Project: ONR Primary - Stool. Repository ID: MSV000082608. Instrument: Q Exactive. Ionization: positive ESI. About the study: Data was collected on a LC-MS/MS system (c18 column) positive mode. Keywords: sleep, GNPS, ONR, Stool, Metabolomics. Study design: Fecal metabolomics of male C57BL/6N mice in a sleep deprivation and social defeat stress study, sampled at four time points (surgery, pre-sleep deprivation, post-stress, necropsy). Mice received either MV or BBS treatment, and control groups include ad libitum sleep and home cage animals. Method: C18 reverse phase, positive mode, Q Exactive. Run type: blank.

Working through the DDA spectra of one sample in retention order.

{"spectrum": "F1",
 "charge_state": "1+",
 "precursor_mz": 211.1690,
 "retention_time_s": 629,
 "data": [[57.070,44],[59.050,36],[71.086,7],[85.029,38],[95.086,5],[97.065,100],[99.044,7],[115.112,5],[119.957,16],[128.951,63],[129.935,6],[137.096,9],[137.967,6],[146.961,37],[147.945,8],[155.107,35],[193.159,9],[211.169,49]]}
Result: Ion C13H23O2+, likely [M+H]+ of C13H22O2; structure open.
Peak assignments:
  m/z 211.169 C13H23O2+ precursor
  m/z 193.159 C13H21O+ loss of H2O
  m/z 155.107 C9H15O2+ loss of C4H8
  m/z 137.096 C9H13O+ loss of C4H10O
  m/z 115.112 C7H15O+ loss of C6H8O
  m/z 99.044 C5H7O2+
  m/z 97.065 C6H9O+
  m/z 95.086 C7H11+
  m/z 85.029 C4H5O2+
  m/z 71.086 C5H11+
  m/z 59.050 C3H7O+
  m/z 57.070 C4H9+

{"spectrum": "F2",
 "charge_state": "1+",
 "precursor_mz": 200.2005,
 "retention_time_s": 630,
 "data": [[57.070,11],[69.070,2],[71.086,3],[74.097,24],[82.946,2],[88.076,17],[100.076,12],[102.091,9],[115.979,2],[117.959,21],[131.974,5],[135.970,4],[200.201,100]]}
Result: Ion C12H26NO+, likely [M+H]+ of C12H25NO; structure open.
Candidates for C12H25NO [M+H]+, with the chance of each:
  N,N-diethyloctanamide, CCCCCCCC(=O)N(CC)CC 0.09
  Dodecanamide, CCCCCCCCCCCC(N)=O 0.07
  none of these 0.84
Peak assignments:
  m/z 200.201 C12H26NO+ precursor
  m/z 102.091 C5H12NO+ loss of C7H14
  m/z 100.076 C5H10NO+
  m/z 88.076 C4H10NO+
  m/z 74.097 C4H12N+
  m/z 71.086 C5H11+
  m/z 69.070 C5H9+
  m/z 57.070 C4H9+

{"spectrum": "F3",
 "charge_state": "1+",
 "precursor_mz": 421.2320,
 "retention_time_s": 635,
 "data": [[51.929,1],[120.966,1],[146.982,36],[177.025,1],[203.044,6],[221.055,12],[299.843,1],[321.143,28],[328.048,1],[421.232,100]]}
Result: Ion C18H39NaO7P+, likely [M+Na]+ of C18H39O7P; structure open.
Peak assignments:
  m/z 421.232 C18H39NaO7P+ precursor
  m/z 321.143 C12H27NaO6P+
  m/z 221.055 C6H15NaO5P+
  m/z 203.044 C6H13NaO4P+
  m/z 146.982 C2H5NaO4P+

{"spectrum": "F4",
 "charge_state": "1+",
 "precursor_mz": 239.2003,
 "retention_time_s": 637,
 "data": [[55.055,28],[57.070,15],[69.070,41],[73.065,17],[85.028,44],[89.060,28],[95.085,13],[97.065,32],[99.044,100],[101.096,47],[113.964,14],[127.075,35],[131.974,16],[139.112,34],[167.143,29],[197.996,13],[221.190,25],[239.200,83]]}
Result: The ion is C15H27O2+.
Peak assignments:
  m/z 239.200 C15H27O2+ precursor
  m/z 221.190 C15H25O+ loss of H2O
  m/z 167.143 C11H19O+ loss of C4H8O
  m/z 139.112 C9H15O+
  m/z 127.075 C7H11O2+
  m/z 101.096 C6H13O+
  m/z 99.044 C5H7O2+
  m/z 97.065 C6H9O+
  m/z 95.085 C7H11+
  m/z 85.028 C4H5O2+
  m/z 73.065 C4H9O+
  m/z 69.070 C5H9+
  m/z 57.070 C4H9+
  m/z 55.055 C4H7+

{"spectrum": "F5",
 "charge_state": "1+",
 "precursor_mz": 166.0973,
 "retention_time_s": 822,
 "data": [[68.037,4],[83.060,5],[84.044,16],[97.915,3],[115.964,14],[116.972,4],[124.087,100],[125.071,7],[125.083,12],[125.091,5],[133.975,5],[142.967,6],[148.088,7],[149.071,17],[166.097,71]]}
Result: The ion is C8H12N3O+.
Peak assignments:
  m/z 166.097 C8H12N3O+ precursor
  m/z 149.071 C8H9N2O+ loss of NH3
  m/z 148.088 C8H10N3+ loss of H2O
  m/z 125.071 C6H9N2O+ loss of C2H3N
  m/z 124.087 C6H10N3+ loss of C2H2O
  m/z 84.044 C4H6NO+ loss of C4H6N2
  m/z 83.060 C4H7N2+ loss of C4H5NO

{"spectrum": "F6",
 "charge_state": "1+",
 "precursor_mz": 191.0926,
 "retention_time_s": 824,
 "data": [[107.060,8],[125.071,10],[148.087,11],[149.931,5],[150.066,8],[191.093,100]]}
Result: The ion is C9H11N4O+.
Peak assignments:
  m/z 191.093 C9H11N4O+ precursor
  m/z 150.066 C7H8N3O+ loss of C2H3N
  m/z 148.087 C8H10N3+ loss of HNCO
  m/z 125.071 C6H9N2O+ loss of C3H2N2
  m/z 107.060 C6H7N2+ loss of C3H4N2O

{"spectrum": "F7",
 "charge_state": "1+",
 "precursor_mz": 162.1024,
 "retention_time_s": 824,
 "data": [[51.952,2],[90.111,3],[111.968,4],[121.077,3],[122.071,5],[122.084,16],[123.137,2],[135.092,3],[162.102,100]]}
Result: The ion is C9H12N3+.
Peak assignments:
  m/z 162.102 C9H12N3+ precursor
  m/z 135.092 C8H11N2+ loss of HCN
  m/z 122.084 C7H10N2+•
  m/z 122.071 C6H8N3+ loss of C3H4
  m/z 121.077 C7H9N2+ loss of C2H3N

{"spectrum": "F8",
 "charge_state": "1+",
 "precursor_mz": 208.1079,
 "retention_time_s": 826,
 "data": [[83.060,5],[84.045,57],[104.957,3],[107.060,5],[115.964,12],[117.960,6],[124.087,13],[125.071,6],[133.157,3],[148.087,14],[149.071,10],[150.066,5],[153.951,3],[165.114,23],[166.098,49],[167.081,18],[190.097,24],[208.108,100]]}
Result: The ion is C10H14N3O2+.
Peak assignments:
  m/z 208.108 C10H14N3O2+ precursor
  m/z 190.097 C10H12N3O+ loss of H2O
  m/z 167.081 C8H11N2O2+ loss of C2H3N
  m/z 166.098 C8H12N3O+ loss of C2H2O
  m/z 150.066 C7H8N3O+ loss of C3H6O
  m/z 149.071 C8H9N2O+ loss of C2H5NO
  m/z 148.087 C8H10N3+ loss of C2H4O2
  m/z 125.071 C6H9N2O+ loss of C4H5NO
  m/z 124.087 C6H10N3+ loss of C4H4O2
  m/z 107.060 C6H7N2+
  m/z 84.045 C4H6NO+
  m/z 83.060 C4H7N2+

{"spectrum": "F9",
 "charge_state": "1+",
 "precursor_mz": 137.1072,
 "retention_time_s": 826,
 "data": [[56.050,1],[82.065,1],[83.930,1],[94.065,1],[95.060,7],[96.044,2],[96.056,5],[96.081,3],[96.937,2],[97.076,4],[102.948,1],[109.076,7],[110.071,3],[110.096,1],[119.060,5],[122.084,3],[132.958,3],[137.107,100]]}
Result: The ion is C8H13N2+.
Peak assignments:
  m/z 137.107 C8H13N2+ precursor
  m/z 122.084 C7H10N2+•
  m/z 110.096 C7H12N+ loss of HCN
  m/z 109.076 C6H9N2+ loss of C2H4
  m/z 97.076 C5H9N2+ loss of C3H4
  m/z 96.081 C6H10N+ loss of C2H3N
  m/z 95.060 C5H7N2+ loss of C3H6
  m/z 94.065 C6H8N+ loss of C2H5N
  m/z 82.065 C5H8N+ loss of C3H5N
  m/z 56.050 C3H6N+ loss of C5H7N

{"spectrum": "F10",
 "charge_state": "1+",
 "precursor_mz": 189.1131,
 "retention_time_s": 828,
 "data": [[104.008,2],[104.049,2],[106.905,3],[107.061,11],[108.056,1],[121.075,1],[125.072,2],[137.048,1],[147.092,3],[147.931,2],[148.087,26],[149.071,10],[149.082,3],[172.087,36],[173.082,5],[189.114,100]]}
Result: The ion is C10H13N4+.
Peak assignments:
  m/z 189.114 C10H13N4+ precursor
  m/z 173.082 C9H9N4+ loss of CH4
  m/z 172.087 C10H10N3+ loss of NH3
  m/z 149.082 C7H9N4+ loss of C3H4
  m/z 148.087 C8H10N3+ loss of C2H3N
  m/z 147.092 C9H11N2+ loss of CH2N2
  m/z 108.056 C5H6N3+ loss of C5H7N
  m/z 107.061 C6H7N2+ loss of C4H6N2
  m/z 104.049 C7H6N+ loss of C3H7N3

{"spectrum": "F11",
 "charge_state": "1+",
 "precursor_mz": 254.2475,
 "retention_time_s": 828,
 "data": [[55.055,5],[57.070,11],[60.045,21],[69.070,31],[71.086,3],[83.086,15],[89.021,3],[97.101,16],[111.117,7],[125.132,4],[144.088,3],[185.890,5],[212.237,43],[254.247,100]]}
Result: The ion is C16H32NO+.
Peak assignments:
  m/z 254.247 C16H32NO+ precursor
  m/z 212.237 C14H30N+ loss of C2H2O
  m/z 125.132 C9H17+
  m/z 111.117 C8H15+
  m/z 97.101 C7H13+
  m/z 83.086 C6H11+
  m/z 71.086 C5H11+
  m/z 69.070 C5H9+
  m/z 60.045 C2H6NO+
  m/z 57.070 C4H9+
  m/z 55.055 C4H7+

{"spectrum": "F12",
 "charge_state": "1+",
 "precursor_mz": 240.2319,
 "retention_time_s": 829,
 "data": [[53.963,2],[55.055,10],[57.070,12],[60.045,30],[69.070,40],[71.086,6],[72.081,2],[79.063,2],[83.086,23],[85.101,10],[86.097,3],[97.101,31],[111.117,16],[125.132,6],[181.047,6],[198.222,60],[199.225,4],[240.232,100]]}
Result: The ion is C15H30NO+.
Peak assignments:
  m/z 240.232 C15H30NO+ precursor
  m/z 198.222 C13H28N+ loss of C2H2O
  m/z 125.132 C9H17+
  m/z 111.117 C8H15+
  m/z 97.101 C7H13+
  m/z 86.097 C5H12N+
  m/z 85.101 C6H13+
  m/z 83.086 C6H11+
  m/z 72.081 C4H10N+
  m/z 71.086 C5H11+
  m/z 69.070 C5H9+
  m/z 60.045 C2H6NO+
  m/z 57.070 C4H9+
  m/z 55.055 C4H7+

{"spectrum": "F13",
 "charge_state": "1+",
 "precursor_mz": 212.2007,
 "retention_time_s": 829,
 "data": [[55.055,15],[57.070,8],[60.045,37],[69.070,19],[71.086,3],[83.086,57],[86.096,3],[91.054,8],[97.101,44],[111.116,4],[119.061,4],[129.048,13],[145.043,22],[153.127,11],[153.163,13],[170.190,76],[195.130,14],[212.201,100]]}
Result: The ion is C13H26NO+.
Peak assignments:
  m/z 212.201 C13H26NO+ precursor
  m/z 170.190 C11H24N+ loss of C2H2O
  m/z 153.163 C11H21+ loss of C2H5NO
  m/z 153.127 C10H17O+ loss of C3H9N
  m/z 111.116 C8H15+
  m/z 97.101 C7H13+
  m/z 91.054 C7H7+
  m/z 86.096 C5H12N+
  m/z 83.086 C6H11+
  m/z 71.086 C5H11+
  m/z 69.070 C5H9+
  m/z 60.045 C2H6NO+
  m/z 57.070 C4H9+
  m/z 55.055 C4H7+

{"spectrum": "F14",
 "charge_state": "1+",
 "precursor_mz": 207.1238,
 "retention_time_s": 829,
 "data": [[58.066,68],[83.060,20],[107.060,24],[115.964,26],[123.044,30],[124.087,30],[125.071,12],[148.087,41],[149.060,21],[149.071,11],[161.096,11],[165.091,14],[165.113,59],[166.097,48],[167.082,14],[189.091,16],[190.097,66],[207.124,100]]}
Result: The ion is C10H15N4O+.
Peak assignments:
  m/z 207.124 C10H15N4O+ precursor
  m/z 190.097 C10H12N3O+ loss of NH3
  m/z 166.097 C8H12N3O+ loss of C2H3N
  m/z 165.113 C8H13N4+ loss of C2H2O
  m/z 149.071 C8H9N2O+ loss of C2H6N2
  m/z 148.087 C8H10N3+ loss of C2H5NO
  m/z 125.071 C6H9N2O+ loss of C4H6N2
  m/z 124.087 C6H10N3+ loss of C4H5NO
  m/z 107.060 C6H7N2+
  m/z 83.060 C4H7N2+
  m/z 58.066 C3H8N+

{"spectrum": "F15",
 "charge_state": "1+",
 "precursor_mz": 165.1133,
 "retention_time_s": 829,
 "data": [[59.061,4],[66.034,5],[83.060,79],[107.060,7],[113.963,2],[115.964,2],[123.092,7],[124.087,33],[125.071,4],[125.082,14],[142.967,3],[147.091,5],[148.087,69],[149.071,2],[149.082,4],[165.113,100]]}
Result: The ion is C8H13N4+.
Peak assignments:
  m/z 165.113 C8H13N4+ precursor
  m/z 149.082 C7H9N4+ loss of CH4
  m/z 148.087 C8H10N3+ loss of NH3
  m/z 125.082 C5H9N4+ loss of C3H4
  m/z 124.087 C6H10N3+ loss of C2H3N
  m/z 123.092 C7H11N2+ loss of CH2N2
  m/z 107.060 C6H7N2+ loss of C2H6N2
  m/z 83.060 C4H7N2+ loss of C4H6N2
  m/z 66.034 C4H4N+ loss of C4H9N3
  m/z 59.061 C2H7N2+

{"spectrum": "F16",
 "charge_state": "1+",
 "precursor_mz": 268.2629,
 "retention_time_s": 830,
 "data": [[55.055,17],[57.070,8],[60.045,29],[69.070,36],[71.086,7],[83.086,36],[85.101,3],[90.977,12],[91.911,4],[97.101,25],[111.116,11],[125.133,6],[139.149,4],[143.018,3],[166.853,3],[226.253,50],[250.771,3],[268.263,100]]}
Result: Tentative composition C17H34NO+.
Peak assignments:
  m/z 268.263 C17H34NO+ precursor
  m/z 226.253 C15H32N+ loss of C2H2O
  m/z 139.149 C10H19+
  m/z 125.133 C9H17+
  m/z 111.116 C8H15+
  m/z 97.101 C7H13+
  m/z 85.101 C6H13+
  m/z 83.086 C6H11+
  m/z 71.086 C5H11+
  m/z 69.070 C5H9+
  m/z 60.045 C2H6NO+
  m/z 57.070 C4H9+
  m/z 55.055 C4H7+

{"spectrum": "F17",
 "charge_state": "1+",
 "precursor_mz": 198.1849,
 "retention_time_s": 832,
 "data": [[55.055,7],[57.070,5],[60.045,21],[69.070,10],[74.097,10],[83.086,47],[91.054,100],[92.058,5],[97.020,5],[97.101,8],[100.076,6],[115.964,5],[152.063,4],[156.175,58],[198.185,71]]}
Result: Ion C12H24NO+, likely [M+H]+ of C12H23NO; structure open.
Peak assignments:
  m/z 198.185 C12H24NO+ precursor
  m/z 156.175 C10H22N+ loss of C2H2O
  m/z 100.076 C5H10NO+ loss of C7H14
  m/z 97.101 C7H13+
  m/z 91.054 C7H7+
  m/z 83.086 C6H11+
  m/z 74.097 C4H12N+
  m/z 69.070 C5H9+
  m/z 60.045 C2H6NO+
  m/z 57.070 C4H9+
  m/z 55.055 C4H7+

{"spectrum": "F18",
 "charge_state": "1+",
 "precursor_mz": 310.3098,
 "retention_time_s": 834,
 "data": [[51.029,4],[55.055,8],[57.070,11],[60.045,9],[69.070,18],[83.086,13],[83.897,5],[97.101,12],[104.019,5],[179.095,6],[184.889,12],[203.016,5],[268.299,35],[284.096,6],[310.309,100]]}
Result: The ion is C20H40NO+.
Candidates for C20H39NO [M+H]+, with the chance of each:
  N-[(Z)-octadec-9-enyl]acetamide, CCCCCCCCC=CCCCCCCCCNC(C)=O 0.30
  none of these 0.70
Peak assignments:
  m/z 310.309 C20H40NO+ precursor
  m/z 268.299 C18H38N+ loss of C2H2O
  m/z 97.101 C7H13+
  m/z 83.086 C6H11+
  m/z 69.070 C5H9+
  m/z 60.045 C2H6NO+
  m/z 57.070 C4H9+
  m/z 55.055 C4H7+

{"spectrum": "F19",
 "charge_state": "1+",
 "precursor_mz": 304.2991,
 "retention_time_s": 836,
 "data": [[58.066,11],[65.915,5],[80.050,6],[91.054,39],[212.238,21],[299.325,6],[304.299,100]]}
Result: [M]+ of C21H38N: Benzododecinium, CCCCCCCCCCCC[N+](C)(C)Cc1ccccc1, or an isomer much like it. Class: Benzene and substituted derivatives.
Candidates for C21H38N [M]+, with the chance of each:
  Benzododecinium, CCCCCCCCCCCC[N+](C)(C)Cc1ccccc1 0.47
  none of these 0.53
Peak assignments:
  m/z 304.299 C21H38N+ precursor
  m/z 212.238 C14H30N+ loss of C7H8
  m/z 91.054 C7H7+
  m/z 80.050 C5H6N+
  m/z 58.066 C3H8N+
